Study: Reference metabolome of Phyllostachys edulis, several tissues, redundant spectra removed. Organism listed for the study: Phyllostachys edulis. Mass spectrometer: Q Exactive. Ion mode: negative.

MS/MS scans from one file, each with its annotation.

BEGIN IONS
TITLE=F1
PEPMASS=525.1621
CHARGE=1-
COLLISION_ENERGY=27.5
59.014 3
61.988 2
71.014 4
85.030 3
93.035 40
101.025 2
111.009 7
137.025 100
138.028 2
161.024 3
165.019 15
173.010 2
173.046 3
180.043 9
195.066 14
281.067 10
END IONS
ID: Ion C24H29O13-, likely [M-H]- of C24H30O13; structure open. Confidence 0.96.

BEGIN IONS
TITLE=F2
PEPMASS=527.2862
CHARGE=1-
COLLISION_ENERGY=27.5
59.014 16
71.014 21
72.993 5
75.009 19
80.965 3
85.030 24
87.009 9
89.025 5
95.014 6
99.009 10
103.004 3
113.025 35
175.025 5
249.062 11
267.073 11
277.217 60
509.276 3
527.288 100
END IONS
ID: Ion C27H43O10-, likely [M-H]- of C27H44O10; structure open. Confidence 0.99.
Chance of each structure for C27H44O10 [M-H]-: CCC=CCC=CCC=CCCCCCCCC(=O)OCC(O)COC1OC(C(=O)O)C(O)C(O)C1O (in silico): 0.15 | CCC=CCC=CCC=CCCCCCCCC(=O)OCC(CO)OC1OC(C(=O)O)C(O)C(O)C1O (in silico): 0.03 | none of these: 0.82

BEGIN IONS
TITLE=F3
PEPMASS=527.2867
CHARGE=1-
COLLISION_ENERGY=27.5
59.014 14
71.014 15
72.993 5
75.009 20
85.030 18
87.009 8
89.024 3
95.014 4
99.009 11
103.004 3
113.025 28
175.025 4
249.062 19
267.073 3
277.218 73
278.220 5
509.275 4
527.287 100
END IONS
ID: The ion is C27H43O10-. Confidence 0.99.

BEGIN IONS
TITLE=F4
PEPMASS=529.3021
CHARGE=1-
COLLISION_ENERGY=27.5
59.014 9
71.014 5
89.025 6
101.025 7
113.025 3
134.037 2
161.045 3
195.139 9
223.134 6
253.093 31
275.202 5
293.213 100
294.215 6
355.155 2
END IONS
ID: The ion is C27H45O10-. Likely class: Fatty Acyls. Confidence 1.00.

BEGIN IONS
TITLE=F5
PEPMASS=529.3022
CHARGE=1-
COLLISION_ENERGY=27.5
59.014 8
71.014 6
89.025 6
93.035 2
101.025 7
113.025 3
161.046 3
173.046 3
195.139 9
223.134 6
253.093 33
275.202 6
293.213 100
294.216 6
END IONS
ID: The ion is C27H45O10-. Confidence 1.00.

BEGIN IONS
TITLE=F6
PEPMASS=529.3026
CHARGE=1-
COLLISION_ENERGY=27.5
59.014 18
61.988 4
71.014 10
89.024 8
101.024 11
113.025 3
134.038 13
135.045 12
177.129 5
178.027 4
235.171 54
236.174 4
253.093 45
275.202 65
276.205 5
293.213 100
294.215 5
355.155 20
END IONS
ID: The ion is C27H45O10-. Confidence 0.98.

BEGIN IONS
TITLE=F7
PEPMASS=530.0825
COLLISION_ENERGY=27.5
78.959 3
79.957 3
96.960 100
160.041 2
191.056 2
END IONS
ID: Not annotated.

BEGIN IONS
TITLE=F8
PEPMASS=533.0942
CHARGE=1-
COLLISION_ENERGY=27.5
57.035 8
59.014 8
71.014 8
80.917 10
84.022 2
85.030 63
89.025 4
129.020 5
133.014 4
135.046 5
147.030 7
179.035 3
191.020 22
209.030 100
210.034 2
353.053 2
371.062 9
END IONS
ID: Ion C24H21O14-, likely [M-H]- of C24H22O14; structure open. Confidence 0.99.

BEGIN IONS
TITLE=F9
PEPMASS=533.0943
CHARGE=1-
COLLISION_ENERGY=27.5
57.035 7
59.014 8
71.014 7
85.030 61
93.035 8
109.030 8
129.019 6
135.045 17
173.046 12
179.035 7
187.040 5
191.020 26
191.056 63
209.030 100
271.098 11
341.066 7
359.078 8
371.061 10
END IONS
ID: Ion C24H21O14-, likely [M-H]- of C24H22O14; structure open. Confidence 0.97.

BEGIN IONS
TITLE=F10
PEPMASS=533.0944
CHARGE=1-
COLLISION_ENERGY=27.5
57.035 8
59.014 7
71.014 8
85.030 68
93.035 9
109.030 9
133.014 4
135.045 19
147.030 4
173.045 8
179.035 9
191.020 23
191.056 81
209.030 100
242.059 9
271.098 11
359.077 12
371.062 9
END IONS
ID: Ion C24H21O14-, likely [M-H]- of C24H22O14; structure open. Confidence 0.97.

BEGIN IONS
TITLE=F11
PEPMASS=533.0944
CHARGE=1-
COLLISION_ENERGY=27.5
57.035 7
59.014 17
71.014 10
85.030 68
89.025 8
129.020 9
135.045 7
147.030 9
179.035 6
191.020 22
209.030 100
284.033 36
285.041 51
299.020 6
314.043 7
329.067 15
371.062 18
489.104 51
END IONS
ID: Ion C24H21O14-, likely [M-H]- of C24H22O14; structure open. Confidence 0.93.

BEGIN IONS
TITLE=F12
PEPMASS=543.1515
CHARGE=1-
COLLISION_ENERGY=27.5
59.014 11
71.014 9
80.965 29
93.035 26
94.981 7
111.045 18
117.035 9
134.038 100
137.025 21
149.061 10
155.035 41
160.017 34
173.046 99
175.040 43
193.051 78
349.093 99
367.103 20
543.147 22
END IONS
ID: [M-H]- of C27H28O12. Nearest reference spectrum 4,5-Diferuloylquinic acid, COc1cc(C=CC(=O)OC2CC(O)(C(=O)O)CC(O)C2OC(=O)C=Cc2ccc(O)c(OC)c2)ccc1O; the fit is partial, so an isomer is as likely.

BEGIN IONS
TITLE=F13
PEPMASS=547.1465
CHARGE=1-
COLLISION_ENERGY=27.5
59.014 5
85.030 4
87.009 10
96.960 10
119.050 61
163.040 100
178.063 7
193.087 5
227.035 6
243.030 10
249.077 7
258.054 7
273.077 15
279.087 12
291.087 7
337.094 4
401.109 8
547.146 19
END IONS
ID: Ion C26H27O13-, likely [M-H]- of C26H28O13; structure open. Confidence 0.81.

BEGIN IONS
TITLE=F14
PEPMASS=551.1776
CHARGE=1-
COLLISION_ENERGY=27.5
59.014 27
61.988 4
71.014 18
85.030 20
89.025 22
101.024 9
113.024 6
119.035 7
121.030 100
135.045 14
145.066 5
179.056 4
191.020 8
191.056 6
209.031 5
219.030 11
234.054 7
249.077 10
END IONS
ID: Ion C26H31O13-, likely [M-H]- of C26H32O13; structure open. Confidence 0.84.

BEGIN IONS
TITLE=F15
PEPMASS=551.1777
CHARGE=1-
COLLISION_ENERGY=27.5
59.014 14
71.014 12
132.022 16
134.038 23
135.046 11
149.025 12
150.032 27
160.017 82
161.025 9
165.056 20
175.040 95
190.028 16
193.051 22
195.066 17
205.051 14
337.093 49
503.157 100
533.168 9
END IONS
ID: Ion C26H31O13-, likely [M-H]- of C26H32O13; structure open. Confidence 0.99.

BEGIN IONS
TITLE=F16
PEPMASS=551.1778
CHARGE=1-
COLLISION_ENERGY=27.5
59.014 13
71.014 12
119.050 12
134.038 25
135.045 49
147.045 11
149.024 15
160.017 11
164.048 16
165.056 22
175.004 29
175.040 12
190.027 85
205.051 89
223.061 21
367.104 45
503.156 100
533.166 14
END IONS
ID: Ion C26H31O13-, likely [M-H]- of C26H32O13; structure open. Confidence 0.99.

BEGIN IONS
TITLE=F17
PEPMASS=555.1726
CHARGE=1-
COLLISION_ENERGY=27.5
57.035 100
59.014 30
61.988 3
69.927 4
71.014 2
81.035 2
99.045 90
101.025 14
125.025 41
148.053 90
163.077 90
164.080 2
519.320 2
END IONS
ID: Ion C25H31O14-, likely [M-H]- of C25H32O14; structure open. Confidence 0.98.

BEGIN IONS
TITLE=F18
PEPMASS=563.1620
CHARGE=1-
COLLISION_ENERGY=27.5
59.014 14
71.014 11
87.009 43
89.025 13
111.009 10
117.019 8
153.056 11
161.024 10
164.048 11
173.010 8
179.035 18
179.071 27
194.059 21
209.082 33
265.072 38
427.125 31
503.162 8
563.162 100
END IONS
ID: The ion is C23H31O16-. Confidence 0.97.

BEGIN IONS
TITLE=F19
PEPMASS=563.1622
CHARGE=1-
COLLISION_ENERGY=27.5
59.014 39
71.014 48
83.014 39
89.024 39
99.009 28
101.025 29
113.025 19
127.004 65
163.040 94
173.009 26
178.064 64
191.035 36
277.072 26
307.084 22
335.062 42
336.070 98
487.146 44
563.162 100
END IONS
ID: The ion is C23H31O16-. Confidence 0.99.

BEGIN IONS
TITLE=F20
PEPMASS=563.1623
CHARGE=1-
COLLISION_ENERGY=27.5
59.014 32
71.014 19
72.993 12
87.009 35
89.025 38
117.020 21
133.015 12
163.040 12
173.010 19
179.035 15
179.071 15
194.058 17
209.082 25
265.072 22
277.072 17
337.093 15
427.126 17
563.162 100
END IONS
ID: The ion is C23H31O16-. Confidence 0.97.

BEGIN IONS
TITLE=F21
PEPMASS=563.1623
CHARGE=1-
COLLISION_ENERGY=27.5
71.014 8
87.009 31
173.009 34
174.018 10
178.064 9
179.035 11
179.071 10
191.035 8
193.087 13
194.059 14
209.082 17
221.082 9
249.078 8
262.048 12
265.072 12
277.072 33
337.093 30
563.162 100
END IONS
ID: Tentative composition C23H31O16-. Confidence 0.83.

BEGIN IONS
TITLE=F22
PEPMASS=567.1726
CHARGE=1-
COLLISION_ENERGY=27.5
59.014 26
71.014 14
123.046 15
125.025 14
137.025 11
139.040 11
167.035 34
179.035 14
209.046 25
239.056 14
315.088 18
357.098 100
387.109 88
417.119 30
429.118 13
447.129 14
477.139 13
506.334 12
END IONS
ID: Ion C26H31O14-, likely [M-H]- of C26H32O14; structure open. Confidence 0.99.

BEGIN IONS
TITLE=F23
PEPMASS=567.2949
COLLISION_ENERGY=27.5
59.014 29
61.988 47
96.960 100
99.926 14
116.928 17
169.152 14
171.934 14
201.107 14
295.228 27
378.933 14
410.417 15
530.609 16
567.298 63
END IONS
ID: No annotation.

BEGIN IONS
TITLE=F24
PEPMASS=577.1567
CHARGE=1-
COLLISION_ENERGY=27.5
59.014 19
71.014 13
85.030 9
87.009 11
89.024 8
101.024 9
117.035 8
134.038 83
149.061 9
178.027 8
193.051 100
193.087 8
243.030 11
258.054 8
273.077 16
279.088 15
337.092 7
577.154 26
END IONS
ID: Ion C27H29O14-, likely [M-H]- of C27H30O14; structure open. Confidence 0.96.

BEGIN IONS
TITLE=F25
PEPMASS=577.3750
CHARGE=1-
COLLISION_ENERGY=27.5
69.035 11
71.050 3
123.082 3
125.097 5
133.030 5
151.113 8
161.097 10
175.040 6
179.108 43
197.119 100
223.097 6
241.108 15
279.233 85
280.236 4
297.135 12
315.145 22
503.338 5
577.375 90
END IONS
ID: Ion C33H53O8-, likely [M-H]- of C33H54O8; structure open. Confidence 0.97.

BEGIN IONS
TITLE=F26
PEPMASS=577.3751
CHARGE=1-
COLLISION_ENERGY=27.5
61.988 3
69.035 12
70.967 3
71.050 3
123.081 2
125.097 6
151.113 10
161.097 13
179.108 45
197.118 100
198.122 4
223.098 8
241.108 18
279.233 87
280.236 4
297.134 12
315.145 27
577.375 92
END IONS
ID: Ion C33H53O8-, likely [M-H]- of C33H54O8; structure open. Confidence 0.97.

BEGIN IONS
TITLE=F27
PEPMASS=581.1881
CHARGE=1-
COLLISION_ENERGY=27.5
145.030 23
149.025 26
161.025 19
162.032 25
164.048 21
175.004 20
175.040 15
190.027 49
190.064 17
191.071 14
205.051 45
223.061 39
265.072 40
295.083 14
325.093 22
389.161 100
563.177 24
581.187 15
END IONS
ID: Ion C27H33O14-, likely [M-H]- of C27H34O14; structure open. Confidence 0.96.

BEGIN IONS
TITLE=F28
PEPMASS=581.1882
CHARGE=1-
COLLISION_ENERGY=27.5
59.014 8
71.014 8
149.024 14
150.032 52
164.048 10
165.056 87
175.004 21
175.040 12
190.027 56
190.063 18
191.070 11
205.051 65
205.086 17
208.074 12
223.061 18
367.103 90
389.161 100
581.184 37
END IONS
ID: Ion C27H33O14-, likely [M-H]- of C27H34O14; structure open. Confidence 0.94.

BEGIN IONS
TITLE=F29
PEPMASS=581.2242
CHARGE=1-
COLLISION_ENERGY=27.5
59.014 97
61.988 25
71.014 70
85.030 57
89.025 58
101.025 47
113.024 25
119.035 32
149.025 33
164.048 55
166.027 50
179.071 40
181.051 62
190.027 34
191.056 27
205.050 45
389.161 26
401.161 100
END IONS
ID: The ion is C28H37O13-. Confidence 0.99.
